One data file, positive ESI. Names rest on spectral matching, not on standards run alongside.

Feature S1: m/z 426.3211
strong (>30%): 355.263 [C24H35O2+ (loss of H9NO3)] 373.274 [C24H37O3+ (loss of 2 H2O + NH3)]
medium (5-30%): 81.070 [C6H9+] 95.085 [C7H11+] 105.070 [C8H9+] 107.085 [C8H11+] 109.101 119.085 [C9H11+] 121.101 [C9H13+] 133.101 [C10H13+] 135.117 [C10H15+] 145.101 [C11H13+] 147.117 [C11H15+] 159.117 [C12H15+] 161.132 [C12H17+] 199.148 [C15H19+] 207.138 211.148 213.164 [C16H21+] 223.169 231.174 245.153 247.169 261.184 319.241 337.252 [C24H33O+ (loss of H11NO4)] 356.266 374.277
Call: Tentative: cholic acid (C24H40O5, [M+NH4]+), OC1CC2C(C(O)CC3CC(O)CCC32C)C2CCC(C(C)CCC(=O)O)C12C, or a close isomer. Retention time: 4.9 min.

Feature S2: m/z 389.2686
strong (>30%): 335.237 [C24H31O+ (loss of 3 H2O)] 353.248 [C24H33O2+ (loss of 2 H2O)] 371.258 [C24H35O3+ (loss of H2O)] 389.269 [C24H37O4+ precursor]
medium (5-30%): 81.070 [C6H9+] 93.070 [C7H9+] 95.086 [C7H11+] 99.044 [C5H7O2+] 107.086 [C8H11+] 119.086 [C9H11+] 121.101 [C9H13+] 133.101 [C10H13+] 135.117 [C10H15+] 145.101 [C11H13+] 147.117 [C11H15+] 157.101 [C12H13+] 159.117 [C12H15+] 161.133 [C12H17+] 173.133 [C13H17+] 175.112 [C12H15O+] 177.127 [C12H17O+] 181.122 [C11H17O2+] 193.122 [C12H17O2+ (loss of C12H20O2)] 195.138 [C12H19O2+ (loss of C12H18O2)] 207.138 [C13H19O2+ (loss of C11H18O2)] 211.148 [C16H19+ (loss of C8H18O4)] 233.153 [C15H21O2+ (loss of C9H16O2)] 354.251
Call: The ion is C24H37O4+. Retention time: 5.0 min.

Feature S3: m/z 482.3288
strong (>30%): 75.027 [C3H7S+] 446.309 [C27H44NO2S+ (loss of 2 H2O)]
medium (5-30%): 92.053 [C3H10NS+] 159.117 [C12H15+] 174.095 [C8H16NOS+] 213.164 [C16H21+] 319.242 [C24H31+ (loss of C3H17NO4S)] 335.190 336.193 337.252 [C24H33O+ (loss of C3H15NO3S)] 416.300 [C26H42NOS+ (loss of CH6O3)] 428.299 [C27H42NOS+ (loss of 3 H2O)] 464.321
weak (<5%): 317.180 398.305 [C26H40NO2+ (loss of CH8O2S)] 447.312
Call: Ion C27H48NO4S+, likely [M+H]+ of C27H47NO4S; structure open. Retention time: 5.0 min.
Structure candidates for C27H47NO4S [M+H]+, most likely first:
- CSCCNC(=O)CCC(C)C1CCC2C3C(O)C(O)C4CC(O)CCC4(C)C3CCC12C, p=0.45
- CSCCNC(=O)CCC(C)C1CCC2C3C(O)CC4CC(O)CCC4(C)C3CC(O)C12C, p=0.21
- something else, p=0.34

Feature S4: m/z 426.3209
strong (>30%): 355.263 [C24H35O2+ (loss of H9NO3)] 373.274 [C24H37O3+ (loss of 2 H2O + NH3)]
medium (5-30%): 81.070 [C6H9+] 95.086 [C7H11+] 107.086 [C8H11+] 109.101 [C8H13+] 119.086 [C9H11+] 145.101 [C11H13+] 147.116 [C11H15+] 159.117 [C12H15+] 161.133 [C12H17+] 213.164 [C16H21+] 227.179 [C17H23+ (loss of C7H21NO5)] 247.169 257.165 319.243 337.253 [C24H33O+ (loss of H11NO4)] 353.248 354.252 356.267 374.275
weak (<5%): 121.102 [C9H13+]
Call: Formula C24H40O5, ion [M+NH4]+. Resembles cholic acid (CC(CCC(=O)O)C1CCC2C3C(O)CC4CC(O)CCC4(C)C3CC(O)C12C) but not peak for peak; possibly an isomer. Retention time: 5.1 min.

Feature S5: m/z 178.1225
strong (>30%): 119.049 [C8H7O+ (loss of C3H9N)] 178.123 [C11H16NO+ precursor]
medium (5-30%): 58.066 [C3H8N+ (loss of C8H8O)] 91.054 [C7H7+ (loss of C4H9NO)] 155.975
weak (<5%): 88.022 128.951 146.961
Call: The ion is C11H16NO+. Retention time: 5.2 min.
Structure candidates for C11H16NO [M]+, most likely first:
- (3-formylphenyl)methyl-trimethylazanium, C[N+](C)(C)Cc1cccc(C=O)c1, p=0.34
- (2-formylphenyl)methyl-trimethylazanium, C[N+](C)(C)Cc1ccccc1C=O, p=0.27
- trimethyl(phenacyl)azanium, C[N+](C)(C)CC(=O)c1ccccc1, p=0.16
- (4-formylphenyl)methyl-trimethylazanium, C[N+](C)(C)Cc1ccc(C=O)cc1, p=0.04
- something else, p=0.19

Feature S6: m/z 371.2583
strong (>30%): 335.237 [C24H31O+ (loss of 2 H2O)] 353.248 [C24H33O2+ (loss of H2O)] 371.259 [C24H35O3+ precursor]
medium (5-30%): 81.070 [C6H9+] 93.070 [C7H9+] 95.086 [C7H11+] 107.086 [C8H11+] 109.101 [C8H13+] 119.086 [C9H11+] 121.101 [C9H13+] 131.085 [C10H11+] 133.101 [C10H13+] 145.101 [C11H13+] 147.117 [C11H15+] 157.102 [C12H13+] 159.117 [C12H15+] 169.101 [C13H13+] 185.132 [C14H17+ (loss of C10H18O3)] 209.133 [C16H17+ (loss of C8H18O3)] 211.148 [C16H19+ (loss of C8H16O3)] 225.164 [C17H21+ (loss of C7H14O3)] 227.144 [C16H19O+ (loss of C8H16O2)] 265.195 [C20H25+ (loss of C4H10O3)] 283.205 [C20H27O+ (loss of C4H8O2)] 311.200 [C21H27O2+ (loss of C3H8O)] 317.226 [C24H29+ (loss of 3 H2O)] 336.240 354.251
Call: The ion is C24H35O3+. Retention time: 5.2 min.

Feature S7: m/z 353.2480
strong (>30%): 335.236 [C24H31O+ (loss of H2O)] 353.248 [C24H33O2+ precursor]
medium (5-30%): 81.070 [C6H9+] 90.977 93.070 [C7H9+] 95.085 [C7H11+] 107.086 [C8H11+] 119.086 [C9H11+] 121.101 [C9H13+] 133.101 [C10H13+] 145.101 [C11H13+] 157.102 [C12H13+ (loss of C12H20O2)] 159.117 [C12H15+ (loss of C12H18O2)] 185.132 [C14H17+ (loss of C10H16O2)] 209.133 [C16H17+ (loss of C8H16O2)] 211.150 213.164 [C16H21+ (loss of C8H12O2)] 223.149 [C17H19+ (loss of C7H14O2)] 227.144 [C16H19O+ (loss of C8H14O)] 230.141 233.852 248.901 263.827 317.226 [C24H29+ (loss of 2 H2O)] 342.803
Call: The ion is C24H33O2+. May be an in-source fragment. Retention time: 5.3 min.

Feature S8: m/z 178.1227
strong (>30%): 119.049 [C8H7O+ (loss of C3H9N)] 178.123 [C11H16NO+ precursor]
medium (5-30%): 58.066 [C3H8N+ (loss of C8H8O)] 91.054 [C7H7+ (loss of C4H9NO)] 128.951 155.975
weak (<5%): 88.022 146.961
Call: The ion is C11H16NO+. Retention time: 5.4 min.
Structure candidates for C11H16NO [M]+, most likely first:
- (2-formylphenyl)methyl-trimethylazanium, C[N+](C)(C)Cc1ccccc1C=O, p=0.28
- trimethyl(phenacyl)azanium, C[N+](C)(C)CC(=O)c1ccccc1, p=0.17
- (3-formylphenyl)methyl-trimethylazanium, C[N+](C)(C)Cc1cccc(C=O)c1, p=0.11
- (4-formylphenyl)methyl-trimethylazanium, C[N+](C)(C)Cc1ccc(C=O)cc1, p=0.07
- something else, p=0.37

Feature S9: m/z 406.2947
strong (>30%): 325.252 [C23H33O+ (loss of CH7NO3)] 371.258 [C24H35O3+ (loss of H2O + NH3)]
medium (5-30%): 145.101 [C11H13+] 147.117 [C11H15+] 307.242 [C23H31+ (loss of CH9NO4)] 326.256 335.236 [C24H31O+ (loss of H9NO3)] 353.248 [C24H33O2+ (loss of 2 H2O + NH3)] 372.261 389.269 [C24H37O4+ (loss of NH3)]
Call: The ion is C24H40NO4+. Class: Steroids and steroid derivatives. Retention time: 5.5 min.

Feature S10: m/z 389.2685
strong (>30%): 147.117 [C11H15+] 325.252 [C23H33O+ (loss of CH2O2 + H2O)] 371.258 [C24H35O3+ (loss of H2O)]
medium (5-30%): 119.085 [C9H11+] 133.101 [C10H13+] 145.101 [C11H13+] 159.117 [C12H15+] 161.133 [C12H17+] 165.127 [C11H17O+] 199.149 [C15H19+ (loss of C9H18O4)] 211.147 213.164 [C16H21+ (loss of C8H16O4)] 307.241 [C23H31+ (loss of CH6O4)] 326.256 335.237 [C24H31O+ (loss of 3 H2O)] 353.248 [C24H33O2+ (loss of 2 H2O)] 354.252 372.261
Call: The ion is C24H37O4+. Retention time: 5.5 min.

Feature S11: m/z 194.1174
strong (>30%): 135.044 [C8H7O2+ (loss of C3H9N)] 194.118 [C11H16NO2+ precursor]
medium (5-30%): 58.066 [C3H8N+ (loss of C8H8O2)] 95.049 [C6H7O+ (loss of C5H9NO)] 112.967 167.070
weak (<5%): 107.049 [C7H7O+ (loss of C4H9NO)] 111.968 116.968 130.978 149.060 [C9H9O2+ (loss of C2H7N)]
Call: The ion is C11H16NO2+. Retention time: 5.5 min.

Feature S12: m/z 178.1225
strong (>30%): 119.049 [C8H7O+ (loss of C3H9N)] 178.123 [C11H16NO+ precursor]
medium (5-30%): 58.066 [C3H8N+ (loss of C8H8O)] 91.054 [C7H7+ (loss of C4H9NO)] 128.951 155.975
weak (<5%): 88.021 131.974 146.961
Call: The ion is C11H16NO+. Retention time: 5.6 min.
Structure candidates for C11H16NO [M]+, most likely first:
- (2-formylphenyl)methyl-trimethylazanium, C[N+](C)(C)Cc1ccccc1C=O, p=0.28
- trimethyl(phenacyl)azanium, C[N+](C)(C)CC(=O)c1ccccc1, p=0.17
- (3-formylphenyl)methyl-trimethylazanium, C[N+](C)(C)Cc1cccc(C=O)c1, p=0.11
- (4-formylphenyl)methyl-trimethylazanium, C[N+](C)(C)Cc1ccc(C=O)cc1, p=0.07
- something else, p=0.37

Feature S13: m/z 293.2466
strong (>30%): 67.055 [C5H7+] 81.070 [C6H9+] 95.086 [C7H11+ (loss of C12H22O2)] 109.101 [C8H13+ (loss of C11H20O2)]
medium (5-30%): 56.965 69.070 [C5H9+] 79.055 [C6H7+] 83.086 [C6H11+] 93.070 [C7H9+] 107.085 [C8H11+ (loss of C11H22O2)] 121.101 [C9H13+ (loss of C10H20O2)] 123.117 [C9H15+ (loss of C10H18O2)] 131.085 [C10H11+ (loss of C9H22O2)] 135.117 [C10H15+ (loss of C9H18O2)] 137.132 [C10H17+ (loss of C9H16O2)] 149.133 [C11H17+ (loss of C8H16O2)] 151.112 [C10H15O+ (loss of C9H18O)] 159.117 [C12H15+ (loss of C7H18O2)] 161.132 [C12H17+ (loss of C7H16O2)] 163.112 [C11H15O+ (loss of C8H18O)] 173.133 243.210 [C18H27+ (loss of CH6O2)] 261.222 [C18H29O+ (loss of CH4O)]
weak (<5%): 55.055 [C4H7+] 82.073 119.086 [C9H11+ (loss of C10H22O2)] 133.101 [C10H13+ (loss of C9H20O2)] 145.102 [C11H13+ (loss of C8H20O2)]
Call: The ion is C19H33O2+. Retention time: 5.6 min.

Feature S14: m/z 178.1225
strong (>30%): 119.049 [C8H7O+ (loss of C3H9N)] 178.123 [C11H16NO+ precursor]
medium (5-30%): 58.066 [C3H8N+ (loss of C8H8O)] 91.054 [C7H7+ (loss of C4H9NO)] 128.950 155.975
weak (<5%): 88.021 146.962
Call: The ion is C11H16NO+. Retention time: 6.0 min.
Structure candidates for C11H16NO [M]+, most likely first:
- trimethyl(phenacyl)azanium, C[N+](C)(C)CC(=O)c1ccccc1, p=0.23
- (3-formylphenyl)methyl-trimethylazanium, C[N+](C)(C)Cc1cccc(C=O)c1, p=0.18
- (2-formylphenyl)methyl-trimethylazanium, C[N+](C)(C)Cc1ccccc1C=O, p=0.17
- (4-formylphenyl)methyl-trimethylazanium, C[N+](C)(C)Cc1ccc(C=O)cc1, p=0.04
- something else, p=0.38

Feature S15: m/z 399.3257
strong (>30%): 81.070 [C6H9+] 95.085 [C7H11+] 107.086 [C8H11+] 109.101 [C8H13+] 133.101 [C10H13+] 135.117 [C10H15+] 147.117 [C11H15+] 161.133 [C12H17+] 399.327 [C27H43O2+ precursor]
medium (5-30%): 57.070 [C4H9+] 71.086 [C5H11+] 83.086 [C6H11+] 93.070 [C7H9+] 105.070 [C8H9+] 119.086 [C9H11+] 121.101 [C9H13+] 123.117 [C9H15+] 129.054 149.133 [C11H17+] 159.116 [C12H15+] 163.148 [C12H19+] 175.148 [C13H19+] 189.164 [C14H21+] 203.179 [C15H23+ (loss of C12H20O2)] 215.179 [C16H23+ (loss of C11H20O2)] 257.226 [C19H29+ (loss of C8H14O2)] 263.200 [C17H27O2+ (loss of C10H16)] 381.317 [C27H41O+ (loss of H2O)]
Call: Ion C27H43O2+, likely [M+H-2H2O]+ of C27H46O4; structure open. Retention time: 6.1 min.
Structure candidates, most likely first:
- 3beta,7beta-Dihydroxy-5beta-cholestan-26-oic acid, CC(CCCC(C)C1CCC2C3C(O)CC4CC(O)CCC4(C)C3CCC12C)C(=O)O as [M+H-2H2O]+, p=0.20
- 3-hydroxy-5-cholestenoic acid, CC(CCCC(C)C1CCC2C3CC=C4CC(O)CCC4(C)C3CCC12C)C(=O)O as [M+H-H2O]+, p=0.20
- something else, p=0.60

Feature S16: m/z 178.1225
strong (>30%): 119.049 [C8H7O+ (loss of C3H9N)] 178.123 [C11H16NO+ precursor]
medium (5-30%): 58.066 [C3H8N+ (loss of C8H8O)] 91.054 [C7H7+ (loss of C4H9NO)] 128.951 146.961 155.975
weak (<5%): 88.021
Call: The ion is C11H16NO+. Retention time: 6.2 min.
Structure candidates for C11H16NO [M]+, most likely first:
- (2-formylphenyl)methyl-trimethylazanium, C[N+](C)(C)Cc1ccccc1C=O, p=0.28
- trimethyl(phenacyl)azanium, C[N+](C)(C)CC(=O)c1ccccc1, p=0.17
- (3-formylphenyl)methyl-trimethylazanium, C[N+](C)(C)Cc1cccc(C=O)c1, p=0.11
- (4-formylphenyl)methyl-trimethylazanium, C[N+](C)(C)Cc1ccc(C=O)cc1, p=0.07
- something else, p=0.37

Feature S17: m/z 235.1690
strong (>30%): 235.169 [C15H23O2+ precursor]
medium (5-30%): 57.070 [C4H9+ (loss of C11H14O2)] 179.107 [C11H15O2+ (loss of C4H8)]
weak (<5%): 123.044 [C7H7O2+ (loss of C8H16)] 180.109
Call: The ion is C15H23O2+. Retention time: 6.3 min.

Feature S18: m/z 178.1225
strong (>30%): 119.049 [C8H7O+ (loss of C3H9N)] 178.123 [C11H16NO+ precursor]
medium (5-30%): 58.066 [C3H8N+ (loss of C8H8O)] 91.054 [C7H7+ (loss of C4H9NO)] 128.951 155.975
weak (<5%): 120.053
Call: The ion is C11H16NO+. Retention time: 6.3 min.
Structure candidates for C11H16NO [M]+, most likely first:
- (3-formylphenyl)methyl-trimethylazanium, C[N+](C)(C)Cc1cccc(C=O)c1, p=0.34
- (2-formylphenyl)methyl-trimethylazanium, C[N+](C)(C)Cc1ccccc1C=O, p=0.27
- trimethyl(phenacyl)azanium, C[N+](C)(C)CC(=O)c1ccccc1, p=0.16
- (4-formylphenyl)methyl-trimethylazanium, C[N+](C)(C)Cc1ccc(C=O)cc1, p=0.04
- something else, p=0.19

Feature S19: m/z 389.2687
strong (>30%): 165.091 [C10H13O2+]
medium (5-30%): 69.070 [C5H9+] 95.086 [C7H11+] 97.101 [C7H13+] 109.101 [C8H13+] 149.096 [C10H13O+] 177.091 [C11H13O2+] 191.107 [C12H15O2+ (loss of C12H22O2)] 199.112 [C14H15O+ (loss of C10H22O3)] 203.107 [C13H15O2+ (loss of C11H22O2)] 205.122 [C13H17O2+ (loss of C11H20O2)] 343.264 [C23H35O2+ (loss of CH2O2)] 371.258 [C24H35O3+ (loss of H2O)]
weak (<5%): 81.070 [C6H9+] 135.117 [C10H15+] 163.112 [C11H15O+] 189.127 [C13H17O+]
Call: The ion is C24H37O4+. Retention time: 6.4 min.

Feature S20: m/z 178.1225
strong (>30%): 119.049 [C8H7O+ (loss of C3H9N)] 178.123 [C11H16NO+ precursor]
medium (5-30%): 58.066 [C3H8N+ (loss of C8H8O)] 91.054 [C7H7+ (loss of C4H9NO)] 128.951 155.975
weak (<5%): 146.961
Call: The ion is C11H16NO+. Retention time: 6.5 min.
Structure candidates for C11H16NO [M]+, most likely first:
- (3-formylphenyl)methyl-trimethylazanium, C[N+](C)(C)Cc1cccc(C=O)c1, p=0.34
- (2-formylphenyl)methyl-trimethylazanium, C[N+](C)(C)Cc1ccccc1C=O, p=0.27
- trimethyl(phenacyl)azanium, C[N+](C)(C)CC(=O)c1ccccc1, p=0.16
- (4-formylphenyl)methyl-trimethylazanium, C[N+](C)(C)Cc1ccc(C=O)cc1, p=0.04
- something else, p=0.19

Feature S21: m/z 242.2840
strong (>30%): 57.070 [C4H9+ (loss of C12H27N)] 242.284 [C16H36N+ precursor]
medium (5-30%): 71.086 [C5H11+ (loss of C11H25N)] 85.101 [C6H13+ (loss of C10H23N)] 159.969
weak (<5%): 113.964 131.974 141.959 177.980
Call: The ion is C16H36N+. Retention time: 6.6 min.

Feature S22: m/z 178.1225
strong (>30%): 119.049 [C8H7O+ (loss of C3H9N)] 178.123 [C11H16NO+ precursor]
medium (5-30%): 58.066 [C3H8N+ (loss of C8H8O)] 91.054 [C7H7+ (loss of C4H9NO)] 128.951 155.975
weak (<5%): 88.022 146.961
Call: The ion is C11H16NO+. Retention time: 6.7 min.
Structure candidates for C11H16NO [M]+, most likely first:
- (3-formylphenyl)methyl-trimethylazanium, C[N+](C)(C)Cc1cccc(C=O)c1, p=0.34
- (2-formylphenyl)methyl-trimethylazanium, C[N+](C)(C)Cc1ccccc1C=O, p=0.27
- trimethyl(phenacyl)azanium, C[N+](C)(C)CC(=O)c1ccccc1, p=0.16
- (4-formylphenyl)methyl-trimethylazanium, C[N+](C)(C)Cc1ccc(C=O)cc1, p=0.04
- something else, p=0.19

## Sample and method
Species: Mus musculus
MS platform: Q Exactive
Study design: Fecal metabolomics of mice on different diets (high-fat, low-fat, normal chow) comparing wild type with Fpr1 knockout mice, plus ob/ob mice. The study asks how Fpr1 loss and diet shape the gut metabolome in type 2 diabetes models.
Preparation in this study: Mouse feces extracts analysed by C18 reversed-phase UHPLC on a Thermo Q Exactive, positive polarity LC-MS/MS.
Medium: high-fat diet
Genotype: Fpr1 knockout
Material: feces
Title: SEED - Fpr1
